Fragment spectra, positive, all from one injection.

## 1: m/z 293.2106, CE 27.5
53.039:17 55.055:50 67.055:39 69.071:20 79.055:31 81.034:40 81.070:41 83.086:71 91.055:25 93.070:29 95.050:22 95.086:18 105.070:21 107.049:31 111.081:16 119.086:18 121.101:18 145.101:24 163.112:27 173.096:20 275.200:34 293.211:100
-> The ion is C18H29O3+.
Fragment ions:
m/z 53.039 C4H5+
m/z 55.055 C4H7+
m/z 67.055 C5H7+
m/z 69.071 C5H9+
m/z 79.055 C6H7+
m/z 81.034 C5H5O+
m/z 81.070 C6H9+
m/z 83.086 C6H11+
m/z 91.055 C7H7+
m/z 93.070 C7H9+
m/z 95.050 C6H7O+ (C12H22O2 lost)
m/z 95.086 C7H11+ (C11H18O3 lost)
m/z 105.070 C8H9+ (C10H20O3 lost)
m/z 107.049 C7H7O+ (C11H22O2 lost)
m/z 111.081 C7H11O+ (C11H18O2 lost)
m/z 119.086 C9H11+ (C9H18O3 lost)
m/z 121.101 C9H13+ (C9H16O3 lost)
m/z 145.101 C11H13+ (C7H16O3 lost)
m/z 163.112 C11H15O+ (C7H14O2 lost)
m/z 275.200 C18H27O2+ (H2O lost)
m/z 293.211 precursor

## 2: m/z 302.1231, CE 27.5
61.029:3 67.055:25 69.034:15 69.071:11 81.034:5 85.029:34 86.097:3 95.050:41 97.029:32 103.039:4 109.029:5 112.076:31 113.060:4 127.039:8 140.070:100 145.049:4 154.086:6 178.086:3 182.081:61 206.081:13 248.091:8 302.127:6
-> The ion is C13H20NO7+.
Fragment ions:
m/z 67.055 C5H7+
m/z 69.034 C4H5O+
m/z 69.071 C5H9+
m/z 81.034 C5H5O+
m/z 85.029 C4H5O2+
m/z 95.050 C6H7O+
m/z 97.029 C5H5O2+
m/z 109.029 C6H5O2+ (C7H15NO5 lost)
m/z 112.076 C6H10NO+ (C7H10O6 lost)
m/z 127.039 C6H7O3+ (C7H13NO4 lost)
m/z 140.070 C7H10NO2+ (C6H10O5 lost)
m/z 154.086 C8H12NO2+ (C5H8O5 lost)
m/z 182.081 C9H12NO3+ (C4H8O4 lost)
m/z 206.081 C11H12NO3+ (C2H8O4 lost)
m/z 248.091 C13H14NO4+ (3 H2O lost)

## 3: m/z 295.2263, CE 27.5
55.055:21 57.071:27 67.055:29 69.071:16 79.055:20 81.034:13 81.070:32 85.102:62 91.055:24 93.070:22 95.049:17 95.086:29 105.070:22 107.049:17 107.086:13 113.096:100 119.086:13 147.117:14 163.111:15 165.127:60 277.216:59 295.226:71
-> The ion is C18H31O3+.
Fragment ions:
m/z 55.055 C4H7+
m/z 57.071 C4H9+
m/z 67.055 C5H7+
m/z 69.071 C5H9+
m/z 79.055 C6H7+
m/z 81.034 C5H5O+
m/z 81.070 C6H9+
m/z 85.102 C6H13+
m/z 91.055 C7H7+
m/z 93.070 C7H9+
m/z 95.049 C6H7O+
m/z 95.086 C7H11+
m/z 105.070 C8H9+ (C10H22O3 lost)
m/z 107.049 C7H7O+ (C11H24O2 lost)
m/z 107.086 C8H11+ (C10H20O3 lost)
m/z 113.096 C7H13O+ (C11H18O2 lost)
m/z 119.086 C9H11+ (C9H20O3 lost)
m/z 147.117 C11H15+ (C7H16O3 lost)
m/z 163.111 C11H15O+ (C7H16O2 lost)
m/z 165.127 C11H17O+ (C7H14O2 lost)
m/z 277.216 C18H29O2+ (H2O lost)
m/z 295.226 precursor
Possible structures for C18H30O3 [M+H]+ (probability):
23% 8-(5-hexylfuran-2-yl)octanoic acid, CCCCCCc1ccc(CCCCCCCC(=O)O)o1
77% none of these

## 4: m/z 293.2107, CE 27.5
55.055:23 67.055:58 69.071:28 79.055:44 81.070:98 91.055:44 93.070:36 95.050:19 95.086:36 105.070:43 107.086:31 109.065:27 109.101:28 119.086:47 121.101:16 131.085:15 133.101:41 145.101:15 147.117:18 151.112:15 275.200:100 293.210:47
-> The ion is C18H29O3+.
Fragment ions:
m/z 55.055 C4H7+
m/z 67.055 C5H7+
m/z 69.071 C5H9+
m/z 79.055 C6H7+
m/z 81.070 C6H9+
m/z 91.055 C7H7+
m/z 93.070 C7H9+
m/z 95.050 C6H7O+ (C12H22O2 lost)
m/z 95.086 C7H11+ (C11H18O3 lost)
m/z 105.070 C8H9+ (C10H20O3 lost)
m/z 107.086 C8H11+ (C10H18O3 lost)
m/z 109.065 C7H9O+ (C11H20O2 lost)
m/z 109.101 C8H13+ (C10H16O3 lost)
m/z 119.086 C9H11+ (C9H18O3 lost)
m/z 121.101 C9H13+ (C9H16O3 lost)
m/z 131.085 C10H11+ (C8H18O3 lost)
m/z 133.101 C10H13+ (C8H16O3 lost)
m/z 145.101 C11H13+ (C7H16O3 lost)
m/z 147.117 C11H15+ (C7H14O3 lost)
m/z 151.112 C10H15O+ (C8H14O2 lost)
m/z 275.200 C18H27O2+ (H2O lost)
m/z 293.210 precursor

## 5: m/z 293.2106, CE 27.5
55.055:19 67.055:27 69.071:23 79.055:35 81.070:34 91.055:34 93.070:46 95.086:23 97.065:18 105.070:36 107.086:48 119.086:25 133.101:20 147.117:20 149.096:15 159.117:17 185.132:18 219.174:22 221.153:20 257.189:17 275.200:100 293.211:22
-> Likely formula C18H28O3 ([M+H]+, ion C18H29O3+).
Fragment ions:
m/z 55.055 C4H7+
m/z 67.055 C5H7+
m/z 69.071 C5H9+
m/z 79.055 C6H7+
m/z 81.070 C6H9+
m/z 91.055 C7H7+
m/z 93.070 C7H9+
m/z 95.086 C7H11+ (C11H18O3 lost)
m/z 97.065 C6H9O+ (C12H20O2 lost)
m/z 105.070 C8H9+ (C10H20O3 lost)
m/z 107.086 C8H11+ (C10H18O3 lost)
m/z 119.086 C9H11+ (C9H18O3 lost)
m/z 133.101 C10H13+ (C8H16O3 lost)
m/z 147.117 C11H15+ (C7H14O3 lost)
m/z 149.096 C10H13O+ (C8H16O2 lost)
m/z 159.117 C12H15+ (C6H14O3 lost)
m/z 219.174 C15H23O+ (C3H6O2 lost)
m/z 221.153 C14H21O2+ (C4H8O lost)
m/z 257.189 C18H25O+ (2 H2O lost)
m/z 275.200 C18H27O2+ (H2O lost)
m/z 293.211 precursor

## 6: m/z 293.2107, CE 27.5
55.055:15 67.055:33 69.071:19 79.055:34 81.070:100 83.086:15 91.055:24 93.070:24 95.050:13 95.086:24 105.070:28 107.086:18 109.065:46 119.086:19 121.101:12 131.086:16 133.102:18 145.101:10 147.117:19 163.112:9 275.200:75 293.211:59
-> The ion is C18H29O3+. Class: Fatty Acyls.
Fragment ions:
m/z 55.055 C4H7+
m/z 67.055 C5H7+
m/z 69.071 C5H9+
m/z 79.055 C6H7+
m/z 81.070 C6H9+
m/z 83.086 C6H11+
m/z 91.055 C7H7+
m/z 93.070 C7H9+
m/z 95.050 C6H7O+ (C12H22O2 lost)
m/z 95.086 C7H11+ (C11H18O3 lost)
m/z 105.070 C8H9+ (C10H20O3 lost)
m/z 107.086 C8H11+ (C10H18O3 lost)
m/z 109.065 C7H9O+ (C11H20O2 lost)
m/z 119.086 C9H11+ (C9H18O3 lost)
m/z 121.101 C9H13+ (C9H16O3 lost)
m/z 131.086 C10H11+ (C8H18O3 lost)
m/z 133.102 C10H13+ (C8H16O3 lost)
m/z 145.101 C11H13+ (C7H16O3 lost)
m/z 147.117 C11H15+ (C7H14O3 lost)
m/z 163.112 C11H15O+ (C7H14O2 lost)
m/z 275.200 C18H27O2+ (H2O lost)
m/z 293.211 precursor

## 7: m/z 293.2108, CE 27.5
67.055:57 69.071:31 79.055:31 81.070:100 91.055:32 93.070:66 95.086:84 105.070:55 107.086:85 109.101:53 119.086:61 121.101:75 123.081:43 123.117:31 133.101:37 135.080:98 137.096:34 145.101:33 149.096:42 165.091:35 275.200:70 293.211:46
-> The ion is C18H29O3+.
Fragment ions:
m/z 67.055 C5H7+
m/z 69.071 C5H9+
m/z 79.055 C6H7+
m/z 81.070 C6H9+
m/z 91.055 C7H7+
m/z 93.070 C7H9+
m/z 95.086 C7H11+ (C11H18O3 lost)
m/z 105.070 C8H9+ (C10H20O3 lost)
m/z 107.086 C8H11+ (C10H18O3 lost)
m/z 109.101 C8H13+ (C10H16O3 lost)
m/z 119.086 C9H11+ (C9H18O3 lost)
m/z 121.101 C9H13+ (C9H16O3 lost)
m/z 123.081 C8H11O+ (C10H18O2 lost)
m/z 123.117 C9H15+ (C9H14O3 lost)
m/z 133.101 C10H13+ (C8H16O3 lost)
m/z 135.080 C9H11O+ (C9H18O2 lost)
m/z 137.096 C9H13O+ (C9H16O2 lost)
m/z 145.101 C11H13+ (C7H16O3 lost)
m/z 149.096 C10H13O+ (C8H16O2 lost)
m/z 165.091 C10H13O2+ (C8H16O lost)
m/z 275.200 C18H27O2+ (H2O lost)
m/z 293.211 precursor

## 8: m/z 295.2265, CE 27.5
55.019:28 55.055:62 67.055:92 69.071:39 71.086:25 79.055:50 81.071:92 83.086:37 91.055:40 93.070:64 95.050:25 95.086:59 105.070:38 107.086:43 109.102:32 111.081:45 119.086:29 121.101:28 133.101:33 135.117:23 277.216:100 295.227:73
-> The ion is C18H31O3+.
Fragment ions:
m/z 55.019 C3H3O+
m/z 55.055 C4H7+
m/z 67.055 C5H7+
m/z 69.071 C5H9+
m/z 71.086 C5H11+
m/z 79.055 C6H7+
m/z 81.071 C6H9+
m/z 83.086 C6H11+
m/z 91.055 C7H7+
m/z 93.070 C7H9+
m/z 95.050 C6H7O+
m/z 95.086 C7H11+
m/z 105.070 C8H9+ (C10H22O3 lost)
m/z 107.086 C8H11+ (C10H20O3 lost)
m/z 109.102 C8H13+ (C10H18O3 lost)
m/z 111.081 C7H11O+ (C11H20O2 lost)
m/z 119.086 C9H11+ (C9H20O3 lost)
m/z 121.101 C9H13+ (C9H18O3 lost)
m/z 133.101 C10H13+ (C8H18O3 lost)
m/z 135.117 C10H15+ (C8H16O3 lost)
m/z 277.216 C18H29O2+ (H2O lost)
m/z 295.227 precursor

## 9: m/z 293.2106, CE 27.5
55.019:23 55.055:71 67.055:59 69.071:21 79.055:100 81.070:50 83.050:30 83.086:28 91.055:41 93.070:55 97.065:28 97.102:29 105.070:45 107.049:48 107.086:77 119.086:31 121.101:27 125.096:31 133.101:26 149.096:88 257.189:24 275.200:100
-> The ion is C18H29O3+.
Fragment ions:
m/z 55.019 C3H3O+
m/z 55.055 C4H7+
m/z 67.055 C5H7+
m/z 69.071 C5H9+
m/z 79.055 C6H7+
m/z 81.070 C6H9+
m/z 83.050 C5H7O+
m/z 83.086 C6H11+
m/z 91.055 C7H7+
m/z 93.070 C7H9+
m/z 97.065 C6H9O+ (C12H20O2 lost)
m/z 97.102 C7H13+ (C11H16O3 lost)
m/z 105.070 C8H9+ (C10H20O3 lost)
m/z 107.049 C7H7O+ (C11H22O2 lost)
m/z 107.086 C8H11+ (C10H18O3 lost)
m/z 119.086 C9H11+ (C9H18O3 lost)
m/z 121.101 C9H13+ (C9H16O3 lost)
m/z 125.096 C8H13O+ (C10H16O2 lost)
m/z 133.101 C10H13+ (C8H16O3 lost)
m/z 149.096 C10H13O+ (C8H16O2 lost)
m/z 257.189 C18H25O+ (2 H2O lost)
m/z 275.200 C18H27O2+ (H2O lost)

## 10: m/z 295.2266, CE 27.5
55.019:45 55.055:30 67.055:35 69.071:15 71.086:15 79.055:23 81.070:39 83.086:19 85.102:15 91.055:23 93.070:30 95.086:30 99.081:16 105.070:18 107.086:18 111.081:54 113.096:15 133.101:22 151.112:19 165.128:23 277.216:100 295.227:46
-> The ion is C18H31O3+.
Fragment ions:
m/z 55.019 C3H3O+
m/z 55.055 C4H7+
m/z 67.055 C5H7+
m/z 69.071 C5H9+
m/z 71.086 C5H11+
m/z 79.055 C6H7+
m/z 81.070 C6H9+
m/z 83.086 C6H11+
m/z 85.102 C6H13+
m/z 91.055 C7H7+
m/z 93.070 C7H9+
m/z 95.086 C7H11+
m/z 99.081 C6H11O+ (C12H20O2 lost)
m/z 105.070 C8H9+ (C10H22O3 lost)
m/z 107.086 C8H11+ (C10H20O3 lost)
m/z 111.081 C7H11O+ (C11H20O2 lost)
m/z 113.096 C7H13O+ (C11H18O2 lost)
m/z 133.101 C10H13+ (C8H18O3 lost)
m/z 151.112 C10H15O+ (C8H16O2 lost)
m/z 165.128 C11H17O+ (C7H14O2 lost)
m/z 277.216 C18H29O2+ (H2O lost)
m/z 295.227 precursor

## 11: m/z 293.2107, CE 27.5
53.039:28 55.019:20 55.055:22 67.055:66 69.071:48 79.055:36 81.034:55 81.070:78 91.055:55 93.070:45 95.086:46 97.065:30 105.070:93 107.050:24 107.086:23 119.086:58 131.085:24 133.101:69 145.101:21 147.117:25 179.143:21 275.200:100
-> The ion is C18H29O3+.
Fragment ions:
m/z 53.039 C4H5+
m/z 55.019 C3H3O+
m/z 55.055 C4H7+
m/z 67.055 C5H7+
m/z 69.071 C5H9+
m/z 79.055 C6H7+
m/z 81.034 C5H5O+
m/z 81.070 C6H9+
m/z 91.055 C7H7+
m/z 93.070 C7H9+
m/z 95.086 C7H11+ (C11H18O3 lost)
m/z 97.065 C6H9O+ (C12H20O2 lost)
m/z 105.070 C8H9+ (C10H20O3 lost)
m/z 107.050 C7H7O+ (C11H22O2 lost)
m/z 107.086 C8H11+ (C10H18O3 lost)
m/z 119.086 C9H11+ (C9H18O3 lost)
m/z 131.085 C10H11+ (C8H18O3 lost)
m/z 133.101 C10H13+ (C8H16O3 lost)
m/z 145.101 C11H13+ (C7H16O3 lost)
m/z 147.117 C11H15+ (C7H14O3 lost)
m/z 179.143 C12H19O+ (C6H10O2 lost)
m/z 275.200 C18H27O2+ (H2O lost)

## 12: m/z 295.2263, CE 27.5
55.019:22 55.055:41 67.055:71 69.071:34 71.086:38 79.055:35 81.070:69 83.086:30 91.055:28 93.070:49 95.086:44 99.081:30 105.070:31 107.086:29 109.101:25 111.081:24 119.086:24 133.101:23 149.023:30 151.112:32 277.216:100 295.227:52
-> The ion is C18H31O3+.
Fragment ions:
m/z 55.019 C3H3O+
m/z 55.055 C4H7+
m/z 67.055 C5H7+
m/z 69.071 C5H9+
m/z 71.086 C5H11+
m/z 79.055 C6H7+
m/z 81.070 C6H9+
m/z 83.086 C6H11+
m/z 91.055 C7H7+
m/z 93.070 C7H9+
m/z 95.086 C7H11+
m/z 99.081 C6H11O+ (C12H20O2 lost)
m/z 105.070 C8H9+ (C10H22O3 lost)
m/z 107.086 C8H11+ (C10H20O3 lost)
m/z 109.101 C8H13+ (C10H18O3 lost)
m/z 111.081 C7H11O+ (C11H20O2 lost)
m/z 119.086 C9H11+ (C9H20O3 lost)
m/z 133.101 C10H13+ (C8H18O3 lost)
m/z 151.112 C10H15O+ (C8H16O2 lost)
m/z 277.216 C18H29O2+ (H2O lost)
m/z 295.227 precursor

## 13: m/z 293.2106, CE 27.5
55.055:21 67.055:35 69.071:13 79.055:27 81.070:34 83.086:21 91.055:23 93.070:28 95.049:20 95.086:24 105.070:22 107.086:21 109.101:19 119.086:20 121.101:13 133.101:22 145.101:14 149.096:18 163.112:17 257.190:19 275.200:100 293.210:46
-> The ion is C18H29O3+.
Fragment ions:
m/z 55.055 C4H7+
m/z 67.055 C5H7+
m/z 69.071 C5H9+
m/z 79.055 C6H7+
m/z 81.070 C6H9+
m/z 83.086 C6H11+
m/z 91.055 C7H7+
m/z 93.070 C7H9+
m/z 95.049 C6H7O+ (C12H22O2 lost)
m/z 95.086 C7H11+ (C11H18O3 lost)
m/z 105.070 C8H9+ (C10H20O3 lost)
m/z 107.086 C8H11+ (C10H18O3 lost)
m/z 109.101 C8H13+ (C10H16O3 lost)
m/z 119.086 C9H11+ (C9H18O3 lost)
m/z 121.101 C9H13+ (C9H16O3 lost)
m/z 133.101 C10H13+ (C8H16O3 lost)
m/z 145.101 C11H13+ (C7H16O3 lost)
m/z 149.096 C10H13O+ (C8H16O2 lost)
m/z 163.112 C11H15O+ (C7H14O2 lost)
m/z 257.190 C18H25O+ (2 H2O lost)
m/z 275.200 C18H27O2+ (H2O lost)
m/z 293.210 precursor

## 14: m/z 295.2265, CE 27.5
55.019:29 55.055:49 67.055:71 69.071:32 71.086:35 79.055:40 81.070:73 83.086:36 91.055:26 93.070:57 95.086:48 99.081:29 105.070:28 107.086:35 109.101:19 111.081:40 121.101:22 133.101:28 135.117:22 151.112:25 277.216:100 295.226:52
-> The ion is C18H31O3+.
Fragment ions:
m/z 55.019 C3H3O+
m/z 55.055 C4H7+
m/z 67.055 C5H7+
m/z 69.071 C5H9+
m/z 71.086 C5H11+
m/z 79.055 C6H7+
m/z 81.070 C6H9+
m/z 83.086 C6H11+
m/z 91.055 C7H7+
m/z 93.070 C7H9+
m/z 95.086 C7H11+
m/z 99.081 C6H11O+ (C12H20O2 lost)
m/z 105.070 C8H9+ (C10H22O3 lost)
m/z 107.086 C8H11+ (C10H20O3 lost)
m/z 109.101 C8H13+ (C10H18O3 lost)
m/z 111.081 C7H11O+ (C11H20O2 lost)
m/z 121.101 C9H13+ (C9H18O3 lost)
m/z 133.101 C10H13+ (C8H18O3 lost)
m/z 135.117 C10H15+ (C8H16O3 lost)
m/z 151.112 C10H15O+ (C8H16O2 lost)
m/z 277.216 C18H29O2+ (H2O lost)
m/z 295.226 precursor

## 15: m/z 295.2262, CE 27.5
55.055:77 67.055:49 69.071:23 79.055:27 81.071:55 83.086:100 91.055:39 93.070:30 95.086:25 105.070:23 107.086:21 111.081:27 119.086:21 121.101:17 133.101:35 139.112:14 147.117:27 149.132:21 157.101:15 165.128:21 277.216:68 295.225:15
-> The ion is C18H31O3+.
Fragment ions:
m/z 55.055 C4H7+
m/z 67.055 C5H7+
m/z 69.071 C5H9+
m/z 79.055 C6H7+
m/z 81.071 C6H9+
m/z 83.086 C6H11+
m/z 91.055 C7H7+
m/z 93.070 C7H9+
m/z 95.086 C7H11+
m/z 105.070 C8H9+ (C10H22O3 lost)
m/z 107.086 C8H11+ (C10H20O3 lost)
m/z 111.081 C7H11O+ (C11H20O2 lost)
m/z 119.086 C9H11+ (C9H20O3 lost)
m/z 121.101 C9H13+ (C9H18O3 lost)
m/z 133.101 C10H13+ (C8H18O3 lost)
m/z 139.112 C9H15O+ (C9H16O2 lost)
m/z 147.117 C11H15+ (C7H16O3 lost)
m/z 149.132 C11H17+ (C7H14O3 lost)
m/z 157.101 C12H13+ (C6H18O3 lost)
m/z 165.128 C11H17O+ (C7H14O2 lost)
m/z 277.216 C18H29O2+ (H2O lost)
m/z 295.225 precursor

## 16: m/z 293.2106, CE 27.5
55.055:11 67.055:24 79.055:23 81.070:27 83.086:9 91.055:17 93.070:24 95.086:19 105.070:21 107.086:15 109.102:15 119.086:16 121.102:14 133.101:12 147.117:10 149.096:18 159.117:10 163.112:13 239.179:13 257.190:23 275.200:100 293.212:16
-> The ion is C18H29O3+.
Fragment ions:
m/z 55.055 C4H7+
m/z 67.055 C5H7+
m/z 79.055 C6H7+
m/z 81.070 C6H9+
m/z 83.086 C6H11+
m/z 91.055 C7H7+
m/z 93.070 C7H9+
m/z 95.086 C7H11+ (C11H18O3 lost)
m/z 105.070 C8H9+ (C10H20O3 lost)
m/z 107.086 C8H11+ (C10H18O3 lost)
m/z 109.102 C8H13+ (C10H16O3 lost)
m/z 119.086 C9H11+ (C9H18O3 lost)
m/z 121.102 C9H13+ (C9H16O3 lost)
m/z 133.101 C10H13+ (C8H16O3 lost)
m/z 147.117 C11H15+ (C7H14O3 lost)
m/z 149.096 C10H13O+ (C8H16O2 lost)
m/z 159.117 C12H15+ (C6H14O3 lost)
m/z 163.112 C11H15O+ (C7H14O2 lost)
m/z 239.179 C18H23+ (3 H2O lost)
m/z 257.190 C18H25O+ (2 H2O lost)
m/z 275.200 C18H27O2+ (H2O lost)
m/z 293.212 precursor
Possible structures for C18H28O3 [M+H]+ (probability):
10% FA 18:4+1O, CCC=CCC1C(=O)C=CC1CCCCCCCC(=O)O
4% 10-OPDA, CCC=CCC1C=CC(=O)C1CCCCCCCC(=O)O
86% none of these

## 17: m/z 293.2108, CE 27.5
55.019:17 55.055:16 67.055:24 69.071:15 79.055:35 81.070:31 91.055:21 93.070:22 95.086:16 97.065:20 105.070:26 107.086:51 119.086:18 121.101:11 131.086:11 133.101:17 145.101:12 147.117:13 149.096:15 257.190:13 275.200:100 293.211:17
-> The ion is C18H29O3+.
Fragment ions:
m/z 55.019 C3H3O+
m/z 55.055 C4H7+
m/z 67.055 C5H7+
m/z 69.071 C5H9+
m/z 79.055 C6H7+
m/z 81.070 C6H9+
m/z 91.055 C7H7+
m/z 93.070 C7H9+
m/z 95.086 C7H11+ (C11H18O3 lost)
m/z 97.065 C6H9O+ (C12H20O2 lost)
m/z 105.070 C8H9+ (C10H20O3 lost)
m/z 107.086 C8H11+ (C10H18O3 lost)
m/z 119.086 C9H11+ (C9H18O3 lost)
m/z 121.101 C9H13+ (C9H16O3 lost)
m/z 131.086 C10H11+ (C8H18O3 lost)
m/z 133.101 C10H13+ (C8H16O3 lost)
m/z 145.101 C11H13+ (C7H16O3 lost)
m/z 147.117 C11H15+ (C7H14O3 lost)
m/z 149.096 C10H13O+ (C8H16O2 lost)
m/z 257.190 C18H25O+ (2 H2O lost)
m/z 275.200 C18H27O2+ (H2O lost)
m/z 293.211 precursor

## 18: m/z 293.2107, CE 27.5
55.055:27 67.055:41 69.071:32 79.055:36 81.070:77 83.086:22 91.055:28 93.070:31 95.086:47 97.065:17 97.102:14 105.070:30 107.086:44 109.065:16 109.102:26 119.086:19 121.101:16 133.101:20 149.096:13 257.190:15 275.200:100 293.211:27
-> The ion is C18H29O3+.
Fragment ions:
m/z 55.055 C4H7+
m/z 67.055 C5H7+
m/z 69.071 C5H9+
m/z 79.055 C6H7+
m/z 81.070 C6H9+
m/z 83.086 C6H11+
m/z 91.055 C7H7+
m/z 93.070 C7H9+
m/z 95.086 C7H11+ (C11H18O3 lost)
m/z 97.065 C6H9O+ (C12H20O2 lost)
m/z 97.102 C7H13+ (C11H16O3 lost)
m/z 105.070 C8H9+ (C10H20O3 lost)
m/z 107.086 C8H11+ (C10H18O3 lost)
m/z 109.065 C7H9O+ (C11H20O2 lost)
m/z 109.102 C8H13+ (C10H16O3 lost)
m/z 119.086 C9H11+ (C9H18O3 lost)
m/z 121.101 C9H13+ (C9H16O3 lost)
m/z 133.101 C10H13+ (C8H16O3 lost)
m/z 149.096 C10H13O+ (C8H16O2 lost)
m/z 257.190 C18H25O+ (2 H2O lost)
m/z 275.200 C18H27O2+ (H2O lost)
m/z 293.211 precursor

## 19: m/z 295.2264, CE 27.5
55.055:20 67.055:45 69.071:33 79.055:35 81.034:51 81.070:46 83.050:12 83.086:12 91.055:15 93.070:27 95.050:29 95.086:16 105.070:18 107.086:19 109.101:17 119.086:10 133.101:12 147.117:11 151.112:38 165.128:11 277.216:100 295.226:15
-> The ion is C18H31O3+.
Fragment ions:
m/z 55.055 C4H7+
m/z 67.055 C5H7+
m/z 69.071 C5H9+
m/z 79.055 C6H7+
m/z 81.034 C5H5O+
m/z 81.070 C6H9+
m/z 83.050 C5H7O+
m/z 83.086 C6H11+
m/z 91.055 C7H7+
m/z 93.070 C7H9+
m/z 95.050 C6H7O+
m/z 95.086 C7H11+
m/z 105.070 C8H9+ (C10H22O3 lost)
m/z 107.086 C8H11+ (C10H20O3 lost)
m/z 109.101 C8H13+ (C10H18O3 lost)
m/z 119.086 C9H11+ (C9H20O3 lost)
m/z 133.101 C10H13+ (C8H18O3 lost)
m/z 147.117 C11H15+ (C7H16O3 lost)
m/z 151.112 C10H15O+ (C8H16O2 lost)
m/z 165.128 C11H17O+ (C7H14O2 lost)
m/z 277.216 C18H29O2+ (H2O lost)
m/z 295.226 precursor

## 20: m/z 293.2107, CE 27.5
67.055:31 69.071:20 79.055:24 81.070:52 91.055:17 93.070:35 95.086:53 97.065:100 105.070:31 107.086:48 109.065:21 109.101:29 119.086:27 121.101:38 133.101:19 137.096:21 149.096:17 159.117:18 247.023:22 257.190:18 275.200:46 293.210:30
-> The ion is C18H29O3+.
Fragment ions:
m/z 67.055 C5H7+
m/z 69.071 C5H9+
m/z 79.055 C6H7+
m/z 81.070 C6H9+
m/z 91.055 C7H7+
m/z 93.070 C7H9+
m/z 95.086 C7H11+ (C11H18O3 lost)
m/z 97.065 C6H9O+ (C12H20O2 lost)
m/z 105.070 C8H9+ (C10H20O3 lost)
m/z 107.086 C8H11+ (C10H18O3 lost)
m/z 109.065 C7H9O+ (C11H20O2 lost)
m/z 109.101 C8H13+ (C10H16O3 lost)
m/z 119.086 C9H11+ (C9H18O3 lost)
m/z 121.101 C9H13+ (C9H16O3 lost)
m/z 133.101 C10H13+ (C8H16O3 lost)
m/z 137.096 C9H13O+ (C9H16O2 lost)
m/z 149.096 C10H13O+ (C8H16O2 lost)
m/z 159.117 C12H15+ (C6H14O3 lost)
m/z 257.190 C18H25O+ (2 H2O lost)
m/z 275.200 C18H27O2+ (H2O lost)
m/z 293.210 precursor

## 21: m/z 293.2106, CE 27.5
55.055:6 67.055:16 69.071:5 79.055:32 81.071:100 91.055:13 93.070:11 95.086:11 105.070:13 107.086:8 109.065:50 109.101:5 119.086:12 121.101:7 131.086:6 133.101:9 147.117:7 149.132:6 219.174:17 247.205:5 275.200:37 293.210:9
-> The ion is C18H29O3+.
Fragment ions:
m/z 55.055 C4H7+
m/z 67.055 C5H7+
m/z 69.071 C5H9+
m/z 79.055 C6H7+
m/z 81.071 C6H9+
m/z 91.055 C7H7+
m/z 93.070 C7H9+
m/z 95.086 C7H11+ (C11H18O3 lost)
m/z 105.070 C8H9+ (C10H20O3 lost)
m/z 107.086 C8H11+ (C10H18O3 lost)
m/z 109.065 C7H9O+ (C11H20O2 lost)
m/z 109.101 C8H13+ (C10H16O3 lost)
m/z 119.086 C9H11+ (C9H18O3 lost)
m/z 121.101 C9H13+ (C9H16O3 lost)
m/z 131.086 C10H11+ (C8H18O3 lost)
m/z 133.101 C10H13+ (C8H16O3 lost)
m/z 147.117 C11H15+ (C7H14O3 lost)
m/z 149.132 C11H17+ (C7H12O3 lost)
m/z 219.174 C15H23O+ (C3H6O2 lost)
m/z 275.200 C18H27O2+ (H2O lost)
m/z 293.210 precursor

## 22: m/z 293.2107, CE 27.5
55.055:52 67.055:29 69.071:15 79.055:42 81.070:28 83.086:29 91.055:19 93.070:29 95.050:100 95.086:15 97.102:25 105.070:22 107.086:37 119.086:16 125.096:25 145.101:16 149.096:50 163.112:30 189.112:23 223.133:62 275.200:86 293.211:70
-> The ion is C18H29O3+.
Fragment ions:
m/z 55.055 C4H7+
m/z 67.055 C5H7+
m/z 69.071 C5H9+
m/z 79.055 C6H7+
m/z 81.070 C6H9+
m/z 83.086 C6H11+
m/z 91.055 C7H7+
m/z 93.070 C7H9+
m/z 95.050 C6H7O+ (C12H22O2 lost)
m/z 95.086 C7H11+ (C11H18O3 lost)
m/z 97.102 C7H13+ (C11H16O3 lost)
m/z 105.070 C8H9+ (C10H20O3 lost)
m/z 107.086 C8H11+ (C10H18O3 lost)
m/z 119.086 C9H11+ (C9H18O3 lost)
m/z 125.096 C8H13O+ (C10H16O2 lost)
m/z 145.101 C11H13+ (C7H16O3 lost)
m/z 149.096 C10H13O+ (C8H16O2 lost)
m/z 163.112 C11H15O+ (C7H14O2 lost)
m/z 223.133 C13H19O3+ (C5H10 lost)
m/z 275.200 C18H27O2+ (H2O lost)
m/z 293.211 precursor

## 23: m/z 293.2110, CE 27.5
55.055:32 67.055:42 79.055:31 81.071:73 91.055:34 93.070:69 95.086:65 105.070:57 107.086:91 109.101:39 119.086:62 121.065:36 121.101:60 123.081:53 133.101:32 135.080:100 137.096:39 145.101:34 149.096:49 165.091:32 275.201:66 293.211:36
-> The ion is C18H29O3+. Class: Fatty Acyls.
Fragment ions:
m/z 55.055 C4H7+
m/z 67.055 C5H7+
m/z 79.055 C6H7+
m/z 81.071 C6H9+
m/z 91.055 C7H7+
m/z 93.070 C7H9+
m/z 95.086 C7H11+ (C11H18O3 lost)
m/z 105.070 C8H9+ (C10H20O3 lost)
m/z 107.086 C8H11+ (C10H18O3 lost)
m/z 109.101 C8H13+ (C10H16O3 lost)
m/z 119.086 C9H11+ (C9H18O3 lost)
m/z 121.065 C8H9O+ (C10H20O2 lost)
m/z 121.101 C9H13+ (C9H16O3 lost)
m/z 123.081 C8H11O+ (C10H18O2 lost)
m/z 133.101 C10H13+ (C8H16O3 lost)
m/z 135.080 C9H11O+ (C9H18O2 lost)
m/z 137.096 C9H13O+ (C9H16O2 lost)
m/z 145.101 C11H13+ (C7H16O3 lost)
m/z 149.096 C10H13O+ (C8H16O2 lost)
m/z 165.091 C10H13O2+ (C8H16O lost)
m/z 275.201 C18H27O2+ (H2O lost)
m/z 293.211 precursor

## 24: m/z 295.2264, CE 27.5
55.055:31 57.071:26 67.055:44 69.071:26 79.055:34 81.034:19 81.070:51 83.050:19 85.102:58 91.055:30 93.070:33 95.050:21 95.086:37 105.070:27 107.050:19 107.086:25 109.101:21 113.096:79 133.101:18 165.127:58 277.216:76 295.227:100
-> The ion is C18H31O3+.
Fragment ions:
m/z 55.055 C4H7+
m/z 57.071 C4H9+
m/z 67.055 C5H7+
m/z 69.071 C5H9+
m/z 79.055 C6H7+
m/z 81.034 C5H5O+
m/z 81.070 C6H9+
m/z 83.050 C5H7O+
m/z 85.102 C6H13+
m/z 91.055 C7H7+
m/z 93.070 C7H9+
m/z 95.050 C6H7O+
m/z 95.086 C7H11+
m/z 105.070 C8H9+ (C10H22O3 lost)
m/z 107.050 C7H7O+ (C11H24O2 lost)
m/z 107.086 C8H11+ (C10H20O3 lost)
m/z 109.101 C8H13+ (C10H18O3 lost)
m/z 113.096 C7H13O+ (C11H18O2 lost)
m/z 133.101 C10H13+ (C8H18O3 lost)
m/z 165.127 C11H17O+ (C7H14O2 lost)
m/z 277.216 C18H29O2+ (H2O lost)
m/z 295.227 precursor
Possible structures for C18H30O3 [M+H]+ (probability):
23% 8-(5-hexylfuran-2-yl)octanoic acid, CCCCCCc1ccc(CCCCCCCC(=O)O)o1
77% none of these

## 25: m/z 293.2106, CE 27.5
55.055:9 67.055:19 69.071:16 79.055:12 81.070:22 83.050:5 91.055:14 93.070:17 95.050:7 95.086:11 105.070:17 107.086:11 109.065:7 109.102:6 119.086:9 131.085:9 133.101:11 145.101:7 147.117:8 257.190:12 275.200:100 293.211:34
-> Likely formula C18H28O3 ([M+H]+, ion C18H29O3+).
Fragment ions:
m/z 55.055 C4H7+
m/z 67.055 C5H7+
m/z 69.071 C5H9+
m/z 79.055 C6H7+
m/z 81.070 C6H9+
m/z 83.050 C5H7O+
m/z 91.055 C7H7+
m/z 93.070 C7H9+
m/z 95.050 C6H7O+ (C12H22O2 lost)
m/z 95.086 C7H11+ (C11H18O3 lost)
m/z 105.070 C8H9+ (C10H20O3 lost)
m/z 107.086 C8H11+ (C10H18O3 lost)
m/z 109.065 C7H9O+ (C11H20O2 lost)
m/z 109.102 C8H13+ (C10H16O3 lost)
m/z 119.086 C9H11+ (C9H18O3 lost)
m/z 131.085 C10H11+ (C8H18O3 lost)
m/z 133.101 C10H13+ (C8H16O3 lost)
m/z 145.101 C11H13+ (C7H16O3 lost)
m/z 147.117 C11H15+ (C7H14O3 lost)
m/z 257.190 C18H25O+ (2 H2O lost)
m/z 275.200 C18H27O2+ (H2O lost)
m/z 293.211 precursor
